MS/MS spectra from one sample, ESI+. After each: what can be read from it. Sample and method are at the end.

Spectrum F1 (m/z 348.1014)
68.050:36[C4H6N+] 81.102:3 85.011:5[C4H5S+] 106.066:14[C7H8N+] 112.022:13[C5H6NS+] 113.006:6[C5H5OS+] 113.032:4 114.037:4 114.055:7[C5H8NO2+] 116.053:7[C5H10NS+] 146.028:7[C5H8NO2S+] 146.061:4 158.027:100[C6H8NO2S+] 160.043:6[C6H10NO2S+] 180.915:3 217.856:12 313.938:3
Which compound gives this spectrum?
C16H18N3O4S+; most likely C16H17N3O4S as [M+H]+. No structure assigned. Class: Lactams. tR 4.7 min.

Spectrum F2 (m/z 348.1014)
68.050:37[C4H6N+] 70.066:4 85.011:4 87.027:3 106.065:10[C7H8N+] 112.022:12[C5H6NS+] 114.037:4[C5H8NS+] 114.055:6[C5H8NO2+] 116.053:7[C5H10NS+] 146.027:9[C5H8NO2S+] 154.033:3 158.027:100[C6H8NO2S+] 159.035:4 160.043:4[C6H10NO2S+]
Identity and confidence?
C16H18N3O4S+; most likely C16H17N3O4S as [M+H]+. No structure assigned. Class: Lactams. tR 4.1 min.

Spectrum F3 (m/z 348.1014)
68.050:34[C4H6N+] 85.011:3 106.065:12[C7H8N+] 112.022:13[C5H6NS+] 114.038:6[C5H8NS+] 114.055:8[C5H8NO2+] 116.053:7[C5H10NS+] 128.017:3 146.027:7[C5H8NO2S+] 158.027:100[C6H8NO2S+] 159.034:5 160.043:6[C6H10NO2S+]
What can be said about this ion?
C16H18N3O4S+; most likely C16H17N3O4S as [M+H]+. No structure assigned. Class: Lactams. tR 4.3 min.

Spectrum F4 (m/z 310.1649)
67.055:20[C5H7+] 69.034:9[C4H5O+] 79.055:16[C6H7+] 81.070:95[C6H9+] 85.065:8[C5H9O+] 91.055:10[C7H7+] 93.070:36[C7H9+] 94.066:28[C6H8N+] 97.065:6[C6H9O+] 105.070:5[C8H9+] 109.065:6[C7H9O+] 110.060:9[C6H8NO+] 111.044:43[C6H7O2+] 111.081:8[C7H11O+] 122.060:100[C7H8NO+] 123.068:15[C7H9NO+•] 124.076:54[C7H10NO+] 138.092:9[C8H12NO+] 140.071:20[C7H10NO2+] 142.086:10[C7H12NO2+] 148.076:17[C9H10NO+] 150.055:40[C8H8NO2+] 152.071:10[C8H10NO2+] 154.086:8[C8H12NO2+] 168.066:49[C8H10NO3+] 170.081:45[C8H12NO3+] 182.081:66[C9H12NO3+] 217.276:6
What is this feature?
Composition C16H24NO5+; not identified further. Class: Carboxylic acids and derivatives. tR 5.0 min.

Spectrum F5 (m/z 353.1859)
91.055:4[C7H7+] 93.070:35[C7H9+] 106.065:4[C7H8N+] 107.073:33[C7H9N+•] 121.089:4 130.065:4 133.065:5[C9H9O+] 134.097:6[C9H12N+] 135.104:16[C9H13N+•] 143.073:4 144.081:100[C10H10N+] 165.091:3 168.081:5[C12H10N+] 170.097:8[C12H12N+] 197.084:4 214.086:13[C13H12NO2+] 219.104:6 229.110:4 234.128:3 248.144:7[C18H18N+]
Identity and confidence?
Composition C21H25N2O3+; not identified further. tR 4.9 min.

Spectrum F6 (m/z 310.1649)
67.055:19[C5H7+] 69.034:8[C4H5O+] 79.055:14[C6H7+] 81.070:97[C6H9+] 85.066:10[C5H9O+] 91.055:12[C7H7+] 93.070:36[C7H9+] 94.065:31[C6H8N+] 105.070:9[C8H9+] 109.065:8[C7H9O+] 110.060:12[C6H8NO+] 111.044:46[C6H7O2+] 111.081:8[C7H11O+] 122.060:100[C7H8NO+] 123.068:15[C7H9NO+•] 124.076:53[C7H10NO+] 138.092:8[C8H12NO+] 140.071:27[C7H10NO2+] 142.087:12[C7H12NO2+] 148.076:15[C9H10NO+] 150.055:37[C8H8NO2+] 152.071:11[C8H10NO2+] 168.066:44[C8H10NO3+] 170.081:34[C8H12NO3+] 182.081:62[C9H12NO3+] 200.092:9[C9H14NO4+] 217.807:14 303.333:9
What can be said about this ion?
Composition C16H24NO5+; not identified further. Class: Carboxylic acids and derivatives. tR 5.1 min.

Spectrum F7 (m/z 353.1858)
93.070:14[C7H9+] 107.073:11[C7H9N+•] 107.086:6[C8H11+] 108.081:13[C7H10N+] 121.089:8 122.096:6[C8H12N+] 130.065:10[C9H8N+] 134.096:5[C9H12N+] 136.112:67[C9H14N+] 143.073:5 144.081:100[C10H10N+] 146.060:6[C9H8NO+] 150.091:7[C9H12NO+] 156.081:17[C11H10N+] 158.060:12[C10H8NO+] 160.076:30[C10H10NO+] 168.081:27[C12H10N+] 170.061:8[C11H8NO+] 171.091:14[C11H11N2+] 182.096:32[C13H12N+] 186.091:10[C12H12NO+] 210.091:15[C14H12NO+] 216.873:15 216.900:14 225.139:6[C15H17N2+] 275.153:8 293.163:10 321.160:6[C20H21N2O2+]
Best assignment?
C21H25N2O3+; most likely C21H24N2O3 as [M+H]+. No structure assigned. tR 4.6 min.
Ranked candidates for C21H24N2O3 [M+H]+: 1,2-didehydro-3-hydroxy-2,3-dihydrotabersonine, CCC12C=CCN3CCC4(C(=Nc5ccccc54)C(O)(C(=O)OC)C1)C32 38%; CCC1=CC2CN3CCC4(O)C(=Nc5ccccc54)C(C(=O)OC)(C2)C13 5%; CCC12C=CCN3CCc4c([nH]c5ccccc45)C(C(=O)OC)(C1)OC32 4%; none of these 53%

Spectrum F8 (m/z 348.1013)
68.050:30[C4H6N+] 70.066:6[C4H8N+] 85.039:3 87.027:5[C4H7S+] 106.066:12[C7H8N+] 112.022:11[C5H6NS+] 114.038:5[C5H8NS+] 114.056:4[C5H8NO2+] 116.053:5[C5H10NS+] 146.027:11[C5H8NO2S+] 146.060:3 154.032:4[C7H8NOS+] 158.027:100[C6H8NO2S+] 159.035:8 160.042:6[C6H10NO2S+] 161.072:3 212.270:3 218.041:10[C12H10O2S+•] 218.067:7
Annotation?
C16H18N3O4S+; most likely C16H17N3O4S as [M+H]+. No structure assigned. Class: Lactams. tR 5.0 min.

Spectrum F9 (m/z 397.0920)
55.053:3 121.065:8[C8H9O+] 124.061:3 135.044:17[C8H7O2+] 145.029:7[C9H5O2+] 247.074:5 249.088:3 287.071:12[C19H11O3+] 290.057:7 303.065:4 303.315:10 303.349:4 306.053:41[C18H10O5+•] 315.064:4 318.054:4 321.077:19[C19H13O5+] 329.048:6 333.078:7[C20H13O5+] 346.047:100 361.066:4
What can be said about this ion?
C21H17O8+; most likely C21H16O8 as [M+H]+. No structure assigned. tR 4.7 min.
Ranked candidates: COc1cccc2c1C(=O)c1c(O)c3c(c(O)c1C2=O)C=C(C(=O)CO)CC3O as [M+H]+ 9%; Adriamycinone, COc1cccc2c1C(=O)c1c(O)c3c(c(O)c1C2=O)CC(O)(C(=O)CO)CC3O as [M+H-H2O]+ 5%; COc1cccc2c1C(=O)c1c(O)c3c(c(O)c1C2=O)CC1(CC3O)OCC1=O as [M+H]+ 5%; COc1cccc2c1C(=O)c1c(cc3c(c1O)C(O)=CC(O)(C(=O)CO)C3)C2=O as [M+H]+ 4%; none of these 77%

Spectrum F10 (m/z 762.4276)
58.066:5[C3H8N+] 81.070:8[C6H9+] 83.050:33[C5H7O+] 87.045:4[C4H7O2+] 88.076:16[C4H10NO+] 98.097:5[C6H12N+] 109.065:100[C7H9O+] 116.070:4 156.103:4 174.112:6[C8H16NO3+] 224.270:3 420.260:4 759.593:3
Best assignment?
C37H64NO15+; most likely C37H63NO15 as [M+H]+. No structure assigned. tR 5.0 min.
Ranked candidates for C37H63NO15 [M+H]+: COC(C(O)CC(=O)O)C(OC1OC(C)C(OC2CC(C)(O)C(OC(C)=O)C(C)O2)C(N(C)C)C1O)C(CC=O)CC(C)C(O)C=CC=CCC(C)O (in silico) 12%; COC1C(O)CC(=O)OC(C)CC2OC2CCC(O)C(C)CC(CC=O)C1OC1OC(C)C(OC2CC(C)(O)C(OC(C)=O)C(C)O2)C(N(C)C)C1O (in silico) 4%; none of these 84%

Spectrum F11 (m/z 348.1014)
68.050:30[C4H6N+] 70.066:3 73.040:4 106.066:11[C7H8N+] 112.022:13[C5H6NS+] 114.038:4[C5H8NS+] 114.055:7[C5H8NO2+] 116.053:5[C5H10NS+] 146.027:7[C5H8NO2S+] 158.027:100[C6H8NO2S+] 159.035:6 160.043:5[C6H10NO2S+] 221.097:6
Annotation?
C16H18N3O4S+; most likely C16H17N3O4S as [M+H]+. No structure assigned. Class: Lactams. tR 4.2 min.

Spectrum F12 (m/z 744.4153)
55.055:6[C4H7+] 68.885:5 81.070:16[C6H9+] 83.050:100[C5H7O+] 85.029:6[C4H5O2+] 85.065:6[C5H9O+] 88.076:8[C4H10NO+] 99.080:4[C6H11O+] 109.065:8[C7H9O+] 127.075:27[C7H11O2+] 161.836:4 224.269:6 323.664:5
Which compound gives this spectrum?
Composition C37H62NO14+; not identified further. tR 4.6 min.

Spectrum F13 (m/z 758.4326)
71.050:5[C4H7O+] 81.071:18[C6H9+] 83.050:100[C5H7O+] 85.029:4[C4H5O2+] 88.076:8[C4H10NO+] 109.065:7[C7H9O+] 127.076:34[C7H11O2+] 217.761:10 217.787:6 303.342:4 315.249:3
Which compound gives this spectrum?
Composition C38H64NO14+; not identified further. tR 4.9 min.

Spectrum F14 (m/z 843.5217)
59.050:9[C3H7O+] 70.066:4[C4H8N+] 71.049:3[C4H7O+] 72.081:4[C4H10N+] 73.053:13 81.070:5[C6H9+] 83.050:100[C5H7O+] 84.081:8[C5H10N+] 85.029:6[C4H5O2+] 87.045:21[C4H7O2+] 88.076:81[C4H10NO+] 97.065:6[C6H9O+] 98.097:42[C6H12N+] 99.081:3[C6H11O+] 100.076:10[C5H10NO+] 101.060:56[C5H9O2+] 101.084:7 114.091:13[C6H12NO+] 115.100:11 116.071:24[C5H10NO2+] 127.075:6[C7H11O2+] 132.102:3[C6H14NO2+] 142.123:18[C8H16NO+] 156.103:10[C8H14NO2+] 174.113:33[C8H16NO3+] 303.316:3
What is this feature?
C43H74N2O14, seen as [M+H]+. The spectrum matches Spiramycin, COC1C(O)CC(=O)OC(C)CC=CC=CC(OC2CCC(N(C)C)C(C)O2)C(C)CC(CC=O)C1OC1OC(C)C(OC2CC(C)(O)C(O)C(C)O2)C(N(C)C)C1O (MSI level 2). Compound class: Organic oxygen compounds / Organooxygen compounds. tR 4.1 min.

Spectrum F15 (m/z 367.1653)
50.007:4 53.956:5 59.050:7[C3H7O+] 113.024:6[C5H5O3+] 120.081:7[C8H10N+] 160.076:5[C10H10NO+] 162.092:17[C10H12NO+] 190.086:16[C11H12NO2+] 192.101:15[C11H14NO2+] 219.029:8 219.054:13 220.097:100[C12H14NO3+] 281.128:9
Which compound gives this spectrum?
Composition C21H23N2O4+; not identified further. tR 4.2 min.

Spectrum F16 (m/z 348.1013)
54.060:4 68.050:42[C4H6N+] 85.011:5[C4H5S+] 106.065:12[C7H8N+] 112.022:12[C5H6NS+] 114.055:9[C5H8NO2+] 116.053:9[C5H10NS+] 146.027:11[C5H8NO2S+] 154.032:5[C7H8NOS+] 158.027:100[C6H8NO2S+] 159.035:6 218.822:13 303.331:5 316.671:5
What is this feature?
C16H18N3O4S+; most likely C16H17N3O4S as [M+H]+. No structure assigned. tR 4.8 min.

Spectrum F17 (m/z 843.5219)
59.050:7[C3H7O+] 73.053:9 81.071:7[C6H9+] 83.050:100[C5H7O+] 84.081:6[C5H10N+] 85.029:9[C4H5O2+] 87.045:16[C4H7O2+] 88.076:71[C4H10NO+] 98.097:33[C6H12N+] 100.076:13[C5H10NO+] 101.060:46[C5H9O2+] 101.084:8 114.092:14[C6H12NO+] 116.071:21[C5H10NO2+] 142.123:20[C8H16NO+] 156.103:12[C8H14NO2+] 174.113:29[C8H16NO3+] 217.922:19 303.324:8 811.530:6
What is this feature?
Neutral formula C43H74N2O14 ([M+H]+); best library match Spiramycin, SMILES COC1C(O)CC(=O)OC(C)CC=CC=CC(OC2CCC(N(C)C)C(C)O2)C(C)CC(CC=O)C1OC1OC(C)C(OC2CC(C)(O)C(O)C(C)O2)C(N(C)C)C1O. Belongs to Organic oxygen compounds > Organooxygen compounds. tR 4.2 min.

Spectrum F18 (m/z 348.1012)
68.050:33[C4H6N+] 106.065:11[C7H8N+] 112.022:11[C5H6NS+] 114.038:5[C5H8NS+] 114.055:8[C5H8NO2+] 116.053:9[C5H10NS+] 146.027:10[C5H8NO2S+] 158.027:100[C6H8NO2S+] 159.035:6 160.043:7[C6H10NO2S+] 161.072:4 222.919:7 248.296:4
Which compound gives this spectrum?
C16H18N3O4S+; most likely C16H17N3O4S as [M+H]+. No structure assigned. tR 4.9 min.

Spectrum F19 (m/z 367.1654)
91.055:4 93.070:4[C7H9+] 120.081:100[C8H10N+] 130.065:21[C9H8N+] 132.081:12[C9H10N+] 148.076:8[C9H10NO+] 150.091:14[C9H12NO+] 160.076:28[C10H10NO+] 162.091:21[C10H12NO+] 174.055:8[C10H8NO2+] 190.086:5[C11H12NO2+] 192.102:5[C11H14NO2+] 220.097:23[C12H14NO3+]
What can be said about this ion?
Composition C21H23N2O4+; not identified further. tR 4.8 min.

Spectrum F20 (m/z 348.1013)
63.939:4 68.050:37[C4H6N+] 70.066:5[C4H8N+] 85.011:4[C4H5S+] 87.027:5[C4H7S+] 106.066:14[C7H8N+] 112.022:16[C5H6NS+] 114.037:5[C5H8NS+] 114.055:11[C5H8NO2+] 116.053:9[C5H10NS+] 146.027:10[C5H8NO2S+] 158.027:100[C6H8NO2S+] 159.034:6 160.043:6[C6H10NO2S+] 190.942:4 248.742:4 304.994:4
Annotation?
C16H18N3O4S+; most likely C16H17N3O4S as [M+H]+. No structure assigned. Class: Lactams. tR 4.5 min.

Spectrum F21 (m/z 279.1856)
51.941:4 59.050:7 68.906:4 79.055:57[C6H7+] 107.086:27[C8H11+] 119.086:8[C9H11+] 144.081:100[C10H10N+] 219.057:10 219.104:14[C16H13N+•] 222.910:6 248.143:8[C18H18N+] 249.905:4
What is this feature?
C19H23N2+; most likely C19H22N2 as [M+H]+. No structure assigned. tR 4.5 min.
Ranked candidates for C19H22N2 [M+H]+: CCC1=CC2CC3c4[nH]c5ccccc5c4CCN(C2)C13 33%; CCC12C=CC3C(C1)c1[nH]c4ccccc4c1CCN3C2 6%; CC1=CCC2C(C1)CN1CCc3c([nH]c4ccccc34)C21 5%; CCC1=CC2CCC1N1CCc3c([nH]c4ccccc34)C21 (in silico) 3%; none of these 53%

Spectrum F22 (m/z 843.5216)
66.099:5 79.055:7 81.071:12[C6H9+] 83.050:100[C5H7O+] 85.029:12[C4H5O2+] 87.045:7[C4H7O2+] 88.076:40[C4H10NO+] 97.065:8[C6H9O+] 98.097:42[C6H12N+] 101.060:28[C5H9O2+] 109.065:9 111.044:16 116.071:12[C5H10NO2+] 119.086:7 127.075:14[C7H11O2+] 129.055:8 131.085:6 142.123:58[C8H16NO+] 156.103:6[C8H14NO2+] 174.111:14 303.338:12 781.660:6
Best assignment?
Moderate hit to Spiramycin, COC1C(O)CC(=O)OC(C)CC=CC=CC(OC2CCC(N(C)C)C(C)O2)C(C)CC(CC=O)C1OC1OC(C)C(OC2CC(C)(O)C(O)C(C)O2)C(N(C)C)C1O; C43H74N2O14 as [M+H]+. The formula is firmer than the structure. tR 4.3 min.

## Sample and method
Instrument: Q Exactive HF
Preparation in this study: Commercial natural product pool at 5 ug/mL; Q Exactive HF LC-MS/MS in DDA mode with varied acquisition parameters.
Method: DDA, NCE 50
Material: commercial natural products pool
Dose: 5 ug/mL
Title: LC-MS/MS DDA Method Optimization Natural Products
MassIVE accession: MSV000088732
